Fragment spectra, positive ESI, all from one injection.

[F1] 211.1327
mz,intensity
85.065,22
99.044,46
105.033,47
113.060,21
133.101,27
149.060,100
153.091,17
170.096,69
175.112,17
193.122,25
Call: C12H19O3+; most likely C12H18O3 as [M+H]+. No structure assigned. RT 5.2 min.
Fragment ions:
- m/z 85.065 C5H9O+ loss of C7H10O2
- m/z 99.044 C5H7O2+ loss of C7H12O
- m/z 105.033 C7H5O+ loss of C5H14O2
- m/z 113.060 C6H9O2+ loss of C6H10O
- m/z 133.101 C10H13+ loss of C2H6O3
- m/z 149.060 C9H9O2+ loss of C3H10O
- m/z 153.091 C9H13O2+ loss of C3H6O
- m/z 175.112 C12H15O+ loss of 2 H2O
- m/z 193.122 C12H17O2+ loss of H2O

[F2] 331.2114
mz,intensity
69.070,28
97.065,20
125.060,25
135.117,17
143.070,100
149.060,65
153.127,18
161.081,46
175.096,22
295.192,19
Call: C17H31O6+; most likely C17H30O6 as [M+H]+. No structure assigned. RT 5.3 min.
Fragment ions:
- m/z 69.070 C5H9+
- m/z 97.065 C6H9O+
- m/z 125.060 C7H9O2+
- m/z 135.117 C10H15+ loss of C7H16O6
- m/z 143.070 C7H11O3+ loss of C10H20O3
- m/z 149.060 C9H9O2+ loss of C8H22O4
- m/z 153.127 C10H17O+ loss of C7H14O5
- m/z 161.081 C7H13O4+ loss of C10H18O2
- m/z 175.096 C8H15O4+ loss of C9H16O2

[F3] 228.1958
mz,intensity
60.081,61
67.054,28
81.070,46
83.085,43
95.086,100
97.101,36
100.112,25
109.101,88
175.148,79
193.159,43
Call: Composition C13H26NO2+; not identified further. Likely class: Fatty Acyls. RT 5.3 min.
Fragment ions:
- m/z 60.081 C3H10N+ loss of C10H16O2
- m/z 67.054 C5H7+ loss of C8H19NO2
- m/z 81.070 C6H9+ loss of C7H17NO2
- m/z 83.085 C6H11+ loss of C7H15NO2
- m/z 95.086 C7H11+ loss of C6H15NO2
- m/z 97.101 C7H13+ loss of C6H13NO2
- m/z 100.112 C6H14N+ loss of C7H12O2
- m/z 109.101 C8H13+ loss of C5H13NO2
- m/z 175.148 C13H19+ loss of 2 H2O + NH3
- m/z 193.159 C13H21O+ loss of H2O + NH3

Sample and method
Source given for the study: built environment
Acquired on: Q Exactive
Sample: extract: 50% ethanol; surface location: ancient_lab_1055A_doorhandle; method: C18 positive ESI Q Exactive Plus; material: metal surface swab; setting: research building
Dataset: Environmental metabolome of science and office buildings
